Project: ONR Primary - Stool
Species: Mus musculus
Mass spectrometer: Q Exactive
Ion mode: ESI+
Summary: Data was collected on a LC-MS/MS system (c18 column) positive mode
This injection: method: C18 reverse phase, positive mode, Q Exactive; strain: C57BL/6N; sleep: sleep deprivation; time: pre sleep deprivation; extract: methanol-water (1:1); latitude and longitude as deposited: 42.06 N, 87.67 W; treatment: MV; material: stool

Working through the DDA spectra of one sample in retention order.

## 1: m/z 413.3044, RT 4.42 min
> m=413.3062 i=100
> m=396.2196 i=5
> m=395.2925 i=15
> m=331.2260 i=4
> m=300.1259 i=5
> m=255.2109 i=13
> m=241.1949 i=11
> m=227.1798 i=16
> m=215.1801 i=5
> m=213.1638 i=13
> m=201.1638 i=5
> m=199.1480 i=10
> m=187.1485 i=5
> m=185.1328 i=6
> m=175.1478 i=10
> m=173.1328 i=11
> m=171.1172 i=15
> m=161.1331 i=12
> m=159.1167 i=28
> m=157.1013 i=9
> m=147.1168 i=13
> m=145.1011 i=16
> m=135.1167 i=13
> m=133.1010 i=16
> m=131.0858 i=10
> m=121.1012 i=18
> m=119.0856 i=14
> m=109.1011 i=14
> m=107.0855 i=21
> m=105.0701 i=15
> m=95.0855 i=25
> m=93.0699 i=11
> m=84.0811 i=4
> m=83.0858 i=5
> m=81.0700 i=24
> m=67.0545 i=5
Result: The ion is best explained as C27H41O3+.
Peak formulas, by exact mass: 67.0545 C5H7+; 81.0700 C6H9+; 83.0858 C6H11+; 93.0699 C7H9+; 95.0855 C7H11+; 105.0701 C8H9+; 107.0855 C8H11+; 109.1011 C8H13+; 119.0856 C9H11+; 121.1012 C9H13+; 131.0858 C10H11+; 133.1010 C10H13+; 135.1167 C10H15+; 145.1011 C11H13+; 147.1168 C11H15+; 157.1013 C12H13+; 159.1167 C12H15+; 161.1331 C12H17+; 171.1172 C13H15+; 173.1328 C13H17+; 175.1478 C13H19+; 185.1328 C14H17+; 187.1485 C14H19+; 199.1480 C15H19+; 201.1638 C15H21+; 213.1638 C16H21+; 215.1801 C16H23+ (loss of C11H18O3); 227.1798 C17H23+ (loss of C10H18O3); 241.1949 C18H25+ (loss of C9H16O3); 255.2109 C19H27+ (loss of C8H14O3); 331.2260 C21H31O3+ (loss of C6H10); 413.3062 C27H41O3+ precursor

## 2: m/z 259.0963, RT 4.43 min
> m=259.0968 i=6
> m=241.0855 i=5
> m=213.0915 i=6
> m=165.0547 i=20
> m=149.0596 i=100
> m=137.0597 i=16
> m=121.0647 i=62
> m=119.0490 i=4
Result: Composition C15H15O4+; not identified further. Likely class: Stilbenes.
Peak formulas, by exact mass: 119.0490 C8H7O+ (loss of C7H8O3); 121.0647 C8H9O+ (loss of C7H6O3); 137.0597 C8H9O2+ (loss of C7H6O2); 149.0596 C9H9O2+ (loss of C6H6O2); 165.0547 C9H9O3+ (loss of C6H6O); 213.0915 C14H13O2+ (loss of CH2O2); 241.0855 C15H13O3+ (loss of H2O); 259.0968 C15H15O4+ precursor

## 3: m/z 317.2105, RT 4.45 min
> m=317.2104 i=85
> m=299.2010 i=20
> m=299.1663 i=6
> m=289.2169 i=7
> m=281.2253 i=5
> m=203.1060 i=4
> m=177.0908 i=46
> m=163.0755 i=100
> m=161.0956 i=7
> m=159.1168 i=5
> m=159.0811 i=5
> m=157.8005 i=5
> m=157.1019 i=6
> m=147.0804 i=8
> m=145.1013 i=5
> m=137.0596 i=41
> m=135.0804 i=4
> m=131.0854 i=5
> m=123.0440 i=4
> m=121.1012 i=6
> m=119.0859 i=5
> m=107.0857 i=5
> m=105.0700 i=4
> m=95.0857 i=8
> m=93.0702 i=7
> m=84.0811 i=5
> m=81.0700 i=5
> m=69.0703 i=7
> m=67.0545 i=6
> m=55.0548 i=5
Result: Composition C20H29O3+; not identified further.
Peak formulas, by exact mass: 55.0548 C4H7+; 67.0545 C5H7+; 69.0703 C5H9+; 81.0700 C6H9+; 93.0702 C7H9+; 95.0857 C7H11+; 105.0700 C8H9+; 107.0857 C8H11+; 119.0859 C9H11+ (loss of C11H18O3); 121.1012 C9H13+ (loss of C11H16O3); 123.0440 C7H7O2+ (loss of C13H22O); 131.0854 C10H11+ (loss of C10H18O3); 135.0804 C9H11O+ (loss of C11H18O2); 137.0596 C8H9O2+ (loss of C12H20O); 145.1013 C11H13+ (loss of C9H16O3); 147.0804 C10H11O+ (loss of C10H18O2); 157.1019 C12H13+ (loss of C8H16O3); 159.0811 C11H11O+ (loss of C9H18O2); 159.1168 C12H15+ (loss of C8H14O3); 161.0956 C11H13O+ (loss of C9H16O2); 163.0755 C10H11O2+ (loss of C10H18O); 177.0908 C11H13O2+ (loss of C9H16O); 203.1060 C13H15O2+ (loss of C7H14O); 289.2169 C19H29O2+ (loss of CO); 299.2010 C20H27O2+ (loss of H2O); 317.2104 C20H29O3+ precursor

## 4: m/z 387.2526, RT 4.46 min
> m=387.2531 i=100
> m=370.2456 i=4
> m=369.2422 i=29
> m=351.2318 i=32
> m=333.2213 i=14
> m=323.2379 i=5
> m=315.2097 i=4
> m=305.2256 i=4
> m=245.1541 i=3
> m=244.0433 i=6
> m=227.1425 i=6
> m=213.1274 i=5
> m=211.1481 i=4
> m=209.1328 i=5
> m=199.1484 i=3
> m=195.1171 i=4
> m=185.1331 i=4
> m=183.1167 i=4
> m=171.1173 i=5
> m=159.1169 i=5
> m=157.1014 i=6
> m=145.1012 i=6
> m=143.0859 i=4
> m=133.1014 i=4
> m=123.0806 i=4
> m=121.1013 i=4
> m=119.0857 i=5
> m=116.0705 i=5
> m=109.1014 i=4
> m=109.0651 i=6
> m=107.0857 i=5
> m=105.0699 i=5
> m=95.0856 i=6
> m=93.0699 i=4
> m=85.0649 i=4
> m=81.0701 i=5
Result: Composition C24H35O4+; not identified further. Likely class: Steroids and steroid derivatives.
Peak formulas, by exact mass: 81.0701 C6H9+; 85.0649 C5H9O+; 93.0699 C7H9+; 95.0856 C7H11+; 105.0699 C8H9+; 107.0857 C8H11+; 109.0651 C7H9O+; 109.1014 C8H13+; 119.0857 C9H11+; 121.1013 C9H13+; 123.0806 C8H11O+; 133.1014 C10H13+; 143.0859 C11H11+; 145.1012 C11H13+; 157.1014 C12H13+; 159.1169 C12H15+; 171.1173 C13H15+; 183.1167 C14H15+; 185.1331 C14H17+; 195.1171 C15H15+ (loss of C9H20O4); 199.1484 C15H19+ (loss of C9H16O4); 209.1328 C16H17+ (loss of C8H18O4); 211.1481 C16H19+ (loss of C8H16O4); 213.1274 C15H17O+ (loss of C9H18O3); 227.1425 C16H19O+ (loss of C8H16O3); 245.1541 C16H21O2+ (loss of C8H14O2); 305.2256 C23H29+ (loss of CH6O4); 315.2097 C24H27+ (loss of H8O4); 323.2379 C23H31O+ (loss of CH2O2 + H2O); 333.2213 C24H29O+ (loss of 3 H2O); 351.2318 C24H31O2+ (loss of 2 H2O); 369.2422 C24H33O3+ (loss of H2O); 387.2531 C24H35O4+ precursor

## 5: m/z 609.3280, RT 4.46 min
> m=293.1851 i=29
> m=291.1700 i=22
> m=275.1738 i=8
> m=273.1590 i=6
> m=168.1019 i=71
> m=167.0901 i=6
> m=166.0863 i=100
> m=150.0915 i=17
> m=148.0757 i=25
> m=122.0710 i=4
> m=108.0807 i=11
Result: Composition C33H45N4O7+; not identified further. Likely class: Tetrapyrroles and derivatives.
Peak formulas, by exact mass: 108.0807 C7H10N+; 122.0710 C6H8N3+; 148.0757 C9H10NO+; 150.0915 C9H12NO+; 166.0863 C9H12NO2+; 168.1019 C9H14NO2+; 273.1590 C16H21N2O2+; 291.1700 C16H23N2O3+; 293.1851 C16H25N2O3+
